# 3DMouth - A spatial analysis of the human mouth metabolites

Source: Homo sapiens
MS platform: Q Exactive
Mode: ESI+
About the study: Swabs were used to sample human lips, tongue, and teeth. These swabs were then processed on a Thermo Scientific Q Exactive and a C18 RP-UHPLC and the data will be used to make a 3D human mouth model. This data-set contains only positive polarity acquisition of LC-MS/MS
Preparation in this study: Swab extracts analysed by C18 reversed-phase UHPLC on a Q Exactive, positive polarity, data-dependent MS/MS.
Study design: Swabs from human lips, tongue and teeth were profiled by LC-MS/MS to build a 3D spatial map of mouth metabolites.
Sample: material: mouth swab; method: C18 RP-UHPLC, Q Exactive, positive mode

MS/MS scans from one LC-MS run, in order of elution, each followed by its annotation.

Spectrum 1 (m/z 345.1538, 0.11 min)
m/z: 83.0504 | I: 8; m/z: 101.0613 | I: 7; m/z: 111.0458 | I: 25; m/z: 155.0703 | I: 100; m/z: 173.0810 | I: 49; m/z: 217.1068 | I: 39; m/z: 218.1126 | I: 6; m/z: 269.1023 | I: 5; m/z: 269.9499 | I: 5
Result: Composition C16H25O8+; not identified further.
Fragment ions: 83.0504 C5H7O+; 101.0613 C5H9O2+; 111.0458 C6H7O2+; 217.1068 C10H17O5+; 269.1023 C13H17O6+ loss of C3H8O2

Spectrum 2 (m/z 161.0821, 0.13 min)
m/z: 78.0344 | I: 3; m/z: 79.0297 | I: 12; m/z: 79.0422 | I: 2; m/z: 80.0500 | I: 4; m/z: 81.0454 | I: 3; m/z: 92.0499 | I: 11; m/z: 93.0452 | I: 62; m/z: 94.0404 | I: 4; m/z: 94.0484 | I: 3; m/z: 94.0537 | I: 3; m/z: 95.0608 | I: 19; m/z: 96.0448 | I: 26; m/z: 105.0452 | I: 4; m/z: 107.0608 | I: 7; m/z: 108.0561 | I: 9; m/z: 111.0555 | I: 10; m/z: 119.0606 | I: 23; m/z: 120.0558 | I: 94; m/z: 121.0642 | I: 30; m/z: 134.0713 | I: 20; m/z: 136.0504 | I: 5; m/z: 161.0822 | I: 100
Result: Composition C8H9N4+; not identified further.
Fragment ions: 79.0297 C4H3N2+ loss of C4H6N2; 80.0500 C5H6N+ loss of C3H3N3; 92.0499 C6H6N+ loss of C2H3N3; 93.0452 C5H5N2+ loss of C3H4N2; 94.0404 C4H4N3+ loss of C4H5N; 95.0608 C5H7N2+ loss of C3H2N2; 105.0452 C6H5N2+ loss of C2H4N2; 107.0608 C6H7N2+ loss of C2H2N2; 108.0561 C5H6N3+ loss of C3H3N; 119.0606 C7H7N2+ loss of CH2N2; 120.0558 C6H6N3+ loss of C2H3N; 134.0713 C7H8N3+ loss of HCN; 161.0822 C8H9N4+ (precursor)

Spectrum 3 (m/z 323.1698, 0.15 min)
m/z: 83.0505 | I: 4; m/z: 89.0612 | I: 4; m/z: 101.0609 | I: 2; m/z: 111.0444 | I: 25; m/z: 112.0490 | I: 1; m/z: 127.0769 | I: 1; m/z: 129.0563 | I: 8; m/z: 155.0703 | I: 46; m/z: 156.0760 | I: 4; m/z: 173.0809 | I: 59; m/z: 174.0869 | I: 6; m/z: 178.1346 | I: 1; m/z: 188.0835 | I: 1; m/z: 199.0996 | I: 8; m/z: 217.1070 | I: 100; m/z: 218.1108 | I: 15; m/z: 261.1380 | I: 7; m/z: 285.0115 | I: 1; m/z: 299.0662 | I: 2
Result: Composition C14H27O8+; not identified further. Class: Fatty Acyls.
Fragment ions: 83.0505 C5H7O+; 89.0612 C4H9O2+; 111.0444 C6H7O2+; 129.0563 C6H9O3+; 217.1070 C10H17O5+

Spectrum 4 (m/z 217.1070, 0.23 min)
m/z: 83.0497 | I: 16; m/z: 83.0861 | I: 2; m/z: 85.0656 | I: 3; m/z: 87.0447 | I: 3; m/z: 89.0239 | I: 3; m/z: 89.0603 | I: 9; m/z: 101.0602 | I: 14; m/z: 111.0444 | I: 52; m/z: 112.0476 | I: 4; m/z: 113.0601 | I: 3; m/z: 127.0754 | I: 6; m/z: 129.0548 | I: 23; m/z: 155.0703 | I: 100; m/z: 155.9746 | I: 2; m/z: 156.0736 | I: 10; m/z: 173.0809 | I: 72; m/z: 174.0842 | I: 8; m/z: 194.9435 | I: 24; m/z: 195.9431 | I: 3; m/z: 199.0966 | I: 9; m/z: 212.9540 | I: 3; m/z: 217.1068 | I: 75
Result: Composition C10H17O5+; not identified further.
Fragment ions: 83.0497 C5H7O+; 89.0603 C4H9O2+; 101.0602 C5H9O2+; 111.0444 C6H7O2+; 127.0754 C7H11O2+ loss of C3H6O3; 129.0548 C6H9O3+ loss of C4H8O2; 199.0966 C10H15O4+ loss of H2O; 217.1068 C10H17O5+ (precursor)

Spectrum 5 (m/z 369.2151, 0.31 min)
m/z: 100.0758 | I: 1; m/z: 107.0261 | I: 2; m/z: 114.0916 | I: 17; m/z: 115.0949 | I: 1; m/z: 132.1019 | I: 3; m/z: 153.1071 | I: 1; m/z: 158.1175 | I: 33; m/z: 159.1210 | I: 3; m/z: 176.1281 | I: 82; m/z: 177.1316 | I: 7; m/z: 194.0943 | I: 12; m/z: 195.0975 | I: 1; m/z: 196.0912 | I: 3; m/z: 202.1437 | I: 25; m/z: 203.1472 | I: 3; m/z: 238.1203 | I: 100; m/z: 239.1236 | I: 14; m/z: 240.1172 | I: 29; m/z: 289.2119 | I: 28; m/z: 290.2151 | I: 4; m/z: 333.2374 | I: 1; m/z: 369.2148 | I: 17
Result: Not annotated.

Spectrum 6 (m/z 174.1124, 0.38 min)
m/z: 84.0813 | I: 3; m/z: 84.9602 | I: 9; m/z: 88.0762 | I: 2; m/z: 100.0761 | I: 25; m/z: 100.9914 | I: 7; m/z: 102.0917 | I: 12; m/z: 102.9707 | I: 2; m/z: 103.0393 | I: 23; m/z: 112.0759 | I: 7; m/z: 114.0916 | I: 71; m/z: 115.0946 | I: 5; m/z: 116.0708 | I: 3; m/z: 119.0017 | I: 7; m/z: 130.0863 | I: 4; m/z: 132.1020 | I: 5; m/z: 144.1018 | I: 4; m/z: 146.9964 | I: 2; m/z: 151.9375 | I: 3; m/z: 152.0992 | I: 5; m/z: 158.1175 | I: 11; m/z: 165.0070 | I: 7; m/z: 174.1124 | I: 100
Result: Likely formula C8H15NO3 ([M+H]+, ion C8H16NO3+).
Fragment ions: 100.0761 C5H10NO+ loss of C3H6O2; 102.0917 C5H12NO+ loss of C3H4O2; 103.0393 C4H7O3+ loss of C4H9N; 112.0759 C6H10NO+ loss of C2H6O2; 114.0916 C6H12NO+ loss of C2H4O2; 116.0708 C5H10NO2+ loss of C3H6O; 130.0863 C6H12NO2+ loss of C2H4O; 132.1020 C6H14NO2+ loss of C2H2O; 144.1018 C7H14NO2+ loss of CH2O; 174.1124 C8H16NO3+ (precursor)

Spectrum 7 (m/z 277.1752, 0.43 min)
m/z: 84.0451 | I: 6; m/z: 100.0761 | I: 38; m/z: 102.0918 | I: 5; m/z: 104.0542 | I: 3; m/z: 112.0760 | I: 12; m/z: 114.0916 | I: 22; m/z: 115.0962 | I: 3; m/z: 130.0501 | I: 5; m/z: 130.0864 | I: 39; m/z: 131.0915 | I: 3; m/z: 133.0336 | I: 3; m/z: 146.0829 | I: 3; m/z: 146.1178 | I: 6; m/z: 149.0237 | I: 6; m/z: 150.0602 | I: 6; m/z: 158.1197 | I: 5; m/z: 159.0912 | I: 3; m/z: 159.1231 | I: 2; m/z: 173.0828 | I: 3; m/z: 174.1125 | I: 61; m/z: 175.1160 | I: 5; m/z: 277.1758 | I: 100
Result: Likely formula C12H24N2O5 ([M+H]+, ion C12H25N2O5+). Class: Oxazinanes.
Chance of each structure for C12H24N2O5 [M+H]+: 0.15 [O-][N+]1(CCOCC[N+]2([O-])CCOCC2)CCOCC1 (in silico); 0.04 4-[2-(2-morpholin-4-yloxyethoxy)ethoxy]morpholine, C(CON1CCOCC1)OCCON1CCOCC1; 0.81 something else
Fragment ions: 84.0451 C4H6NO+; 100.0761 C5H10NO+; 102.0918 C5H12NO+; 112.0760 C6H10NO+; 114.0916 C6H12NO+; 130.0501 C5H8NO3+; 130.0864 C6H12NO2+; 146.0829 C6H12NO3+; 146.1178 C7H16NO2+; 149.0237 C8H5O3+; 158.1197 C8H16NO2+; 159.0912 C10H11N2+; 174.1125 C8H16NO3+; 277.1758 C12H25N2O5+ (precursor)

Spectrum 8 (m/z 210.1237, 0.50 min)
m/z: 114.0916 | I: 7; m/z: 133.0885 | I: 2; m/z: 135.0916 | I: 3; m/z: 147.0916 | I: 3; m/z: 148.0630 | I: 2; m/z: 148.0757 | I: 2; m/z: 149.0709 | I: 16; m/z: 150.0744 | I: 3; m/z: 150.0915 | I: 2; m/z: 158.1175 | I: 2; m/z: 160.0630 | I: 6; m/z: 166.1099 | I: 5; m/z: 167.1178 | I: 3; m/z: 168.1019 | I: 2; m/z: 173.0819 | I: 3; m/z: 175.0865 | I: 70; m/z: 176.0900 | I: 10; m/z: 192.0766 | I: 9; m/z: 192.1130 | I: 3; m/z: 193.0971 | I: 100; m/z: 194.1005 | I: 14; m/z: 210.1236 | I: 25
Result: Likely formula C10H15N3O2 ([M+H]+, ion C10H16N3O2+). Class: Benzene and substituted derivatives.
Fragment ions: 114.0916 C6H12NO+ loss of C4H4N2O; 149.0709 C8H9N2O+ loss of C2H7NO; 175.0865 C10H11N2O+ loss of H2O + NH3; 193.0971 C10H13N2O2+ loss of NH3; 210.1236 C10H16N3O2+ (precursor)

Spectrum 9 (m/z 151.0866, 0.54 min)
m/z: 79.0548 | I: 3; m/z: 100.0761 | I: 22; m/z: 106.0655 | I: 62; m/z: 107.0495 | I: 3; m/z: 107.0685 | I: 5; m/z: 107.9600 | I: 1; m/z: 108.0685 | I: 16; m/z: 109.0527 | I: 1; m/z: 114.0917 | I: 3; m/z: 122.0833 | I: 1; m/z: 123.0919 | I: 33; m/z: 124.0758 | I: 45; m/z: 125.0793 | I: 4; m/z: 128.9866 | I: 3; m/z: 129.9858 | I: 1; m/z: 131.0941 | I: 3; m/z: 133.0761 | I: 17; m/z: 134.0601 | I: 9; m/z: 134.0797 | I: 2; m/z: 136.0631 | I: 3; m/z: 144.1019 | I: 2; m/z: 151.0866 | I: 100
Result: Likely formula C8H10N2O ([M+H]+, ion C8H11N2O+).
Fragment ions: 79.0548 C6H7+ loss of C2H4N2O; 106.0655 C7H8N+ loss of CH3NO; 107.0495 C7H7O+ loss of CH4N2; 123.0919 C7H11N2+ loss of CO; 124.0758 C7H10NO+ loss of HCN; 133.0761 C8H9N2+ loss of H2O; 134.0601 C8H8NO+ loss of NH3; 151.0866 C8H11N2O+ (precursor)

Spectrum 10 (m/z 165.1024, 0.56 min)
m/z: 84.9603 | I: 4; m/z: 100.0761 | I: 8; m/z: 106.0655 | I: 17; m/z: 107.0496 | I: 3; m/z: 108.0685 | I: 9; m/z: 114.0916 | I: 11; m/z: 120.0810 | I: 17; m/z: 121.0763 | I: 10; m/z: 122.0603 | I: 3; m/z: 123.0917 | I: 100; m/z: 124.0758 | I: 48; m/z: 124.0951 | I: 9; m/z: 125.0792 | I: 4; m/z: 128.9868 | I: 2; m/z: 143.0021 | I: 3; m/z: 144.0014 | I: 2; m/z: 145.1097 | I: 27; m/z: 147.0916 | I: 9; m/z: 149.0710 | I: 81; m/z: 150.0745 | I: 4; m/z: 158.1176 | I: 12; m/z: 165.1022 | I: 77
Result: Composition C9H13N2O+; not identified further.
Fragment ions: 100.0761 C5H10NO+ loss of C4H3N; 106.0655 C7H8N+ loss of C2H5NO; 120.0810 C8H10N+ loss of CH3NO; 121.0763 C7H9N2+ loss of C2H4O; 123.0917 C7H11N2+ loss of C2H2O; 124.0758 C7H10NO+ loss of C2H3N; 147.0916 C9H11N2+ loss of H2O; 149.0710 C8H9N2O+ loss of CH4; 165.1022 C9H13N2O+ (precursor)

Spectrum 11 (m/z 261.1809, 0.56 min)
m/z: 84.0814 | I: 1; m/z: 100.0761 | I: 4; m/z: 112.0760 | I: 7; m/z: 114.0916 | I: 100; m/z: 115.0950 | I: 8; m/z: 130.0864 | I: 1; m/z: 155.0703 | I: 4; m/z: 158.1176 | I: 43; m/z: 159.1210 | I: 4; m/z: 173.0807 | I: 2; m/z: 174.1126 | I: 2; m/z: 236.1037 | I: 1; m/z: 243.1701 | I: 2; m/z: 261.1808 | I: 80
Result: Likely formula C12H24N2O4 ([M+H]+, ion C12H25N2O4+).
Chance of each structure for C12H24N2O4 [M+H]+: 0.12 [O-][N+]1(CCOCCN2CCOCC2)CCOCC1 (in silico); 0.88 something else
Fragment ions: 100.0761 C5H10NO+; 112.0760 C6H10NO+; 114.0916 C6H12NO+; 158.1176 C8H16NO2+; 261.1808 C12H25N2O4+ (precursor)

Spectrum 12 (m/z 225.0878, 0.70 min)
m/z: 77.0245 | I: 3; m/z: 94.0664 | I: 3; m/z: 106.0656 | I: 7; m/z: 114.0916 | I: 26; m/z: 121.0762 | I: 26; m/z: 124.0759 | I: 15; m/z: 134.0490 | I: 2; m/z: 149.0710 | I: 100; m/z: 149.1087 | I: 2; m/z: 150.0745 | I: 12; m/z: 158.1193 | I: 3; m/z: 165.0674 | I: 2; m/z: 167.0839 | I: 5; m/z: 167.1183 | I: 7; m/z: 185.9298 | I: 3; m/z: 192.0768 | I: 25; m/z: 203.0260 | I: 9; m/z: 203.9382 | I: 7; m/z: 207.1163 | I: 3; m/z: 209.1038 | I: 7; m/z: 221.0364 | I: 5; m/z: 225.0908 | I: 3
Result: Likely formula C10H12N2O4 ([M+H]+, ion C10H13N2O4+). Class: Benzene and substituted derivatives.
Fragment ions: 106.0656 C7H8N+; 121.0762 C7H9N2+; 124.0759 C7H10NO+; 149.0710 C8H9N2O+ loss of C2H4O3; 167.0839 C8H11N2O2+ loss of C2H2O2; 225.0908 C10H13N2O4+ (precursor)
